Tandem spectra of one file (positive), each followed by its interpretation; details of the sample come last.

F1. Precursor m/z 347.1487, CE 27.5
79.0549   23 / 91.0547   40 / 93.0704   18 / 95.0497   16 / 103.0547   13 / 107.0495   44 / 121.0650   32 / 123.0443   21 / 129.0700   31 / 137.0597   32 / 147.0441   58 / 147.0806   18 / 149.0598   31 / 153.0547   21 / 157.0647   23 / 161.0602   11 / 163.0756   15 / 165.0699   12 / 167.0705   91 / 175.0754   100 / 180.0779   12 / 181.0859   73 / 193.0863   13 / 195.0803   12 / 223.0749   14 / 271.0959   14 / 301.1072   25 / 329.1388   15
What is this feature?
The ion is C19H23O6+.

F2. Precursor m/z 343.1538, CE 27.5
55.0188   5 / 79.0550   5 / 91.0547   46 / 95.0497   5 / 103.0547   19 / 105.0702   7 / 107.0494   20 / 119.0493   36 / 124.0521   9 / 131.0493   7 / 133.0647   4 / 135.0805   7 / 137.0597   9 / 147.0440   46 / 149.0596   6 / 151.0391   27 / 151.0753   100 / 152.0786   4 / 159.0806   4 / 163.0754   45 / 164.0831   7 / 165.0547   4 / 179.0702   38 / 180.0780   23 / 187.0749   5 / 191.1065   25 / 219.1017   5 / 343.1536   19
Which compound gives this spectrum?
The ion is C20H23O5+.

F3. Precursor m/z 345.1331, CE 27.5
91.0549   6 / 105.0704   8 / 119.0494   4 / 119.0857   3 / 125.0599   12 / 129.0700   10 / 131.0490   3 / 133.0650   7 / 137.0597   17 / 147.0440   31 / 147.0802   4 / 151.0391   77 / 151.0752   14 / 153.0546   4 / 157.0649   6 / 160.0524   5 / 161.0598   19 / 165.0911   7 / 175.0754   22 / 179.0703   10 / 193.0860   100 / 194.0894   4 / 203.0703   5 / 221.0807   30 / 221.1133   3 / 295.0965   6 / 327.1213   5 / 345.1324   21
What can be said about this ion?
C19H21O6+; most likely C19H20O6 as [M+H]+. No structure assigned.

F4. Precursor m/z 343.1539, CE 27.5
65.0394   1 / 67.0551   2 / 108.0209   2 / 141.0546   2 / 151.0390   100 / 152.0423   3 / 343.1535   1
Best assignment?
The ion is C20H23O5+.

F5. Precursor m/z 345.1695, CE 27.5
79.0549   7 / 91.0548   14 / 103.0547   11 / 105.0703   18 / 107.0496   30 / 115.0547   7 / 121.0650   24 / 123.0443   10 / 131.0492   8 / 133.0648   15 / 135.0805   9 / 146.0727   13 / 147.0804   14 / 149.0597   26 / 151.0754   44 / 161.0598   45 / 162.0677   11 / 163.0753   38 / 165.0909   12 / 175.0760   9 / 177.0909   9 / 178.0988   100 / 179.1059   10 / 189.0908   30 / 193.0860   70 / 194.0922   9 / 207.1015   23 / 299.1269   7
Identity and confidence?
The ion is C20H25O5+.

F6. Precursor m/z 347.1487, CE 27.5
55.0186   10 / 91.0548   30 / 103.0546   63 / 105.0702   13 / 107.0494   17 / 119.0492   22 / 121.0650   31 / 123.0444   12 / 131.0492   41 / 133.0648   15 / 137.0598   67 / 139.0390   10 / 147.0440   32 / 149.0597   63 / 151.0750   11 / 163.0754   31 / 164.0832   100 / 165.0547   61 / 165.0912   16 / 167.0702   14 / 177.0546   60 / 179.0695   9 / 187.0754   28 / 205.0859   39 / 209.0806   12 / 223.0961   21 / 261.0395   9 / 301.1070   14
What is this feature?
The ion is C19H23O6+.

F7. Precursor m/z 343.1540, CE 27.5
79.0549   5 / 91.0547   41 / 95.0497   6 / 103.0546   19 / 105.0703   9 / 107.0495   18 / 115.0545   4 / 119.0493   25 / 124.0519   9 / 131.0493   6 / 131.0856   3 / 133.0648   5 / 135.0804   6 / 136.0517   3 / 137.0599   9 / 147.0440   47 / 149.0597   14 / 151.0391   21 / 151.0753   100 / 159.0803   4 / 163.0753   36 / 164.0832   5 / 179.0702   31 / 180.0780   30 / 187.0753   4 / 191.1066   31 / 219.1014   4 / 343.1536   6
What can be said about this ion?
The ion is C20H23O5+.

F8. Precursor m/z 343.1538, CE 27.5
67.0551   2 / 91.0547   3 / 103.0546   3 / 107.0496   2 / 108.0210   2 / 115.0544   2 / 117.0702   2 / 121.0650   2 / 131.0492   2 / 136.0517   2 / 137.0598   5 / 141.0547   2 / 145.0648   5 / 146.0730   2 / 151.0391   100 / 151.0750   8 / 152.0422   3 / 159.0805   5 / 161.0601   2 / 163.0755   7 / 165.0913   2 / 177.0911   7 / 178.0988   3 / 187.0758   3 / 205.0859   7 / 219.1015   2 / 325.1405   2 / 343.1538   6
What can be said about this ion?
The ion is C20H23O5+.

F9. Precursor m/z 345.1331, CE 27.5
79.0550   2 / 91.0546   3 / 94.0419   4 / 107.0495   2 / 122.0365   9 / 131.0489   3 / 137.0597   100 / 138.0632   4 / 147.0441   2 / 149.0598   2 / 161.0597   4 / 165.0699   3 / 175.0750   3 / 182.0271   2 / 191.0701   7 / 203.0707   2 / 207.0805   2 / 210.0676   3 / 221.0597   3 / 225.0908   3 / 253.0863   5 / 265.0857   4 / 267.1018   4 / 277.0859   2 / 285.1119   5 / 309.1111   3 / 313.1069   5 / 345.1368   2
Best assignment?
C19H21O6+; most likely C19H20O6 as [M+H]+. No structure assigned.

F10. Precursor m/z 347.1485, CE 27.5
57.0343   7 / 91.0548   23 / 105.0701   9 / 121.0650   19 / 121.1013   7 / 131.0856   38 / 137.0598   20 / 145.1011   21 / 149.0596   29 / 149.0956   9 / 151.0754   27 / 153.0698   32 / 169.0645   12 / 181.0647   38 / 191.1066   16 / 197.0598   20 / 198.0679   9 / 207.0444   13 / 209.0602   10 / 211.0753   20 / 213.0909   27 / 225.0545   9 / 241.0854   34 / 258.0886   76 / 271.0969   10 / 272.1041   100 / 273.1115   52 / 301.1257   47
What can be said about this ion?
C19H23O6+; most likely C19H22O6 as [M+H]+. No structure assigned.
Structure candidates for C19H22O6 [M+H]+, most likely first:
- 0.11 COc1cc(C=Cc2ccc(OC(CO)CO)c(OC)c2)ccc1O (in silico)
- 0.89 other

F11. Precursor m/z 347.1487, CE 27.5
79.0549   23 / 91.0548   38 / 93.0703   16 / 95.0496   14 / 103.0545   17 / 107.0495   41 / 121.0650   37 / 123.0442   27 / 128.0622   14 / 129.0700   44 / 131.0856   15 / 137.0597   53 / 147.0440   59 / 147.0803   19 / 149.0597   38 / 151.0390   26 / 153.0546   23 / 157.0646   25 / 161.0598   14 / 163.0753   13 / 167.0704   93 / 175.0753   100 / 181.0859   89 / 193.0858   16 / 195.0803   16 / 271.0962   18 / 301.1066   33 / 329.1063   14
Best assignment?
The ion is C19H23O6+.

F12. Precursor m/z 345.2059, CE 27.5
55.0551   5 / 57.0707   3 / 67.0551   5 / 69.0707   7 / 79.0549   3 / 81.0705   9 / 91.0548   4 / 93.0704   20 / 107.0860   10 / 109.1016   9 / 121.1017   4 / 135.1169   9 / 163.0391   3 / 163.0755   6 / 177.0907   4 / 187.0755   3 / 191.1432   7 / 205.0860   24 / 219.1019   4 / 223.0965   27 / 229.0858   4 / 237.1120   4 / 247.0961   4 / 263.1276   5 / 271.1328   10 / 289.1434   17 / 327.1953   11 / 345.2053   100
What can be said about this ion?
The ion is C21H29O4+.

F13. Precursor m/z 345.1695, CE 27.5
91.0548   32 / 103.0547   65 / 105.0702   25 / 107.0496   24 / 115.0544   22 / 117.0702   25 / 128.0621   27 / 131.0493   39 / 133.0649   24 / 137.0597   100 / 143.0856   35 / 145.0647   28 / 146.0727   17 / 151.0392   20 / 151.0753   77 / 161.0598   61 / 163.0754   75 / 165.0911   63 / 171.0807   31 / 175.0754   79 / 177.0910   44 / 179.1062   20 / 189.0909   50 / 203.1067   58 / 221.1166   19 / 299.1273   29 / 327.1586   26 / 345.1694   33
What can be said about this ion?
The ion is C20H25O5+.

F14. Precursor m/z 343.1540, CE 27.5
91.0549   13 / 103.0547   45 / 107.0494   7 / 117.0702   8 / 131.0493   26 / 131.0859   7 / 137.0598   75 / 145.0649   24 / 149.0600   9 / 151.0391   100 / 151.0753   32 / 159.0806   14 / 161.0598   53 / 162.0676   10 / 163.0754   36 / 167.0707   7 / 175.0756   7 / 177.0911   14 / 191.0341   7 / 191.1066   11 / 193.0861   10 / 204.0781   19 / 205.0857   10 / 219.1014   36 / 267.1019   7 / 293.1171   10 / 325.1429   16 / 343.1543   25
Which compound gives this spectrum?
The ion is C20H23O5+.

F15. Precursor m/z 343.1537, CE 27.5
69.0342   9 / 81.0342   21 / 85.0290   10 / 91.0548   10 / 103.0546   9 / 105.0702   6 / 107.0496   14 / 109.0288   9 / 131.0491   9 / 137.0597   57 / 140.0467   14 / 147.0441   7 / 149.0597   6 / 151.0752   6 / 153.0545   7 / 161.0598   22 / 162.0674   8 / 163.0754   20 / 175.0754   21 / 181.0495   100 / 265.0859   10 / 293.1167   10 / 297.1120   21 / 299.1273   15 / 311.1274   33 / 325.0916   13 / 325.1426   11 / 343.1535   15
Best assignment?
The ion is C20H23O5+.

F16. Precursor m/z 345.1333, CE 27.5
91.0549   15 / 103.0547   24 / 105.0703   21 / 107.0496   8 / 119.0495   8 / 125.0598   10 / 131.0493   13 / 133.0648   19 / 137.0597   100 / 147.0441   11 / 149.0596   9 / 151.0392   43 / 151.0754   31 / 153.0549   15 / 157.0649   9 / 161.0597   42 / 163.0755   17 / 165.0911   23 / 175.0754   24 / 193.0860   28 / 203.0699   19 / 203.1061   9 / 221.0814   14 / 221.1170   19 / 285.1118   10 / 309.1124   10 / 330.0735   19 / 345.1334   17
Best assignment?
C19H21O6+; most likely C19H20O6 as [M+H]+. No structure assigned.

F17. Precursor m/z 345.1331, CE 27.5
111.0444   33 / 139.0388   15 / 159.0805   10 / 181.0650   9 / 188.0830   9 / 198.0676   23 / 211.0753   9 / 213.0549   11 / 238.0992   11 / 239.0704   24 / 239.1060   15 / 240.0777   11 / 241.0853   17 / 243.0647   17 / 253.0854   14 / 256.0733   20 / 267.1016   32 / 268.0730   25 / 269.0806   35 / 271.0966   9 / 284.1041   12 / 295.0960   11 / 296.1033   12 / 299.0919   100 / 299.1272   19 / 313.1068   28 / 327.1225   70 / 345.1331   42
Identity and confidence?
C19H21O6+; most likely C19H20O6 as [M+H]+. No structure assigned. Class: 2-arylbenzofuran flavonoids.

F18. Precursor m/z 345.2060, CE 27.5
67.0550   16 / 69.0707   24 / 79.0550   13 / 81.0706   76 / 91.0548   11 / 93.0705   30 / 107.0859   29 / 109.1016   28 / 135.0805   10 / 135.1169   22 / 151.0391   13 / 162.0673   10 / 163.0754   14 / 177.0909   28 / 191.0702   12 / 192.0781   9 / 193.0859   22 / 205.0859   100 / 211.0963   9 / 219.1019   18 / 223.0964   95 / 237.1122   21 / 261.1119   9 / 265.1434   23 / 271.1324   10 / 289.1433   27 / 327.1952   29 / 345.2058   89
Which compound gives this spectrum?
The ion is C21H29O4+.

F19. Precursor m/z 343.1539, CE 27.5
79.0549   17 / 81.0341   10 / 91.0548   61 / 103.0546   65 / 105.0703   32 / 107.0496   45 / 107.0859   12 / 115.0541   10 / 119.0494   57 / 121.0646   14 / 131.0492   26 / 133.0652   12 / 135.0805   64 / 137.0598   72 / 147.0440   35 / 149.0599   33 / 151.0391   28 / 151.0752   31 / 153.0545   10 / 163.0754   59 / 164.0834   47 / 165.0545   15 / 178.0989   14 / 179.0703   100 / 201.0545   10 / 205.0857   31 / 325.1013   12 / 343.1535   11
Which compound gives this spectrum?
The ion is C20H23O5+.

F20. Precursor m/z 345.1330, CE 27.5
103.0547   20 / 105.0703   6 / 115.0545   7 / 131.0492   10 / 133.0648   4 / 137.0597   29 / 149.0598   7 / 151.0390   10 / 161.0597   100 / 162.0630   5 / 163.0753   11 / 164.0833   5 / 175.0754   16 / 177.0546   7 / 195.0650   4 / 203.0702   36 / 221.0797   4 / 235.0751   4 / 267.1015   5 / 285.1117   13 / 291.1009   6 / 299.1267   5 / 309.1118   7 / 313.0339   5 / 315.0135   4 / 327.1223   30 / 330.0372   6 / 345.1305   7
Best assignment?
C19H21O6+; most likely C19H20O6 as [M+H]+. No structure assigned.

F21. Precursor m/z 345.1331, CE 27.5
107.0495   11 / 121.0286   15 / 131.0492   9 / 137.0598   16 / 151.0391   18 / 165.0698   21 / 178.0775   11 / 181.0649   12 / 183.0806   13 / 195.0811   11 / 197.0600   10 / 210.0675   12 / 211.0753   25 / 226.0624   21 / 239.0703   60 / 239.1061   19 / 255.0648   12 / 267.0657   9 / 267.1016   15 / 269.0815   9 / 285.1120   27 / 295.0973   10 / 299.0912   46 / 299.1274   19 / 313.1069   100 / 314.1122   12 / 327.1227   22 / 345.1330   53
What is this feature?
C19H21O6+; most likely C19H20O6 as [M+H]+. No structure assigned.

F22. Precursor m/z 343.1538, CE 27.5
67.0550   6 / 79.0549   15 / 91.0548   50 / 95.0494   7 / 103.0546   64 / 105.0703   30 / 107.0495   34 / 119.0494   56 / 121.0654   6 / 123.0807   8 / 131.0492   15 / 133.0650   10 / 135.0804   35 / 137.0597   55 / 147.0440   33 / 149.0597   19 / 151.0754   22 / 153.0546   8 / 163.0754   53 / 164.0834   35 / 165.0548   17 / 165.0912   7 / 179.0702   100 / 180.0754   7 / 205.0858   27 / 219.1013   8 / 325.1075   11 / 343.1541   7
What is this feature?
The ion is C20H23O5+.

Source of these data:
Study organism: Callistemon rigidus
Acquired on: Q Exactive
Data set: Reference metabolome of Callistemon rigidus, several tissues, redundant spectra removed
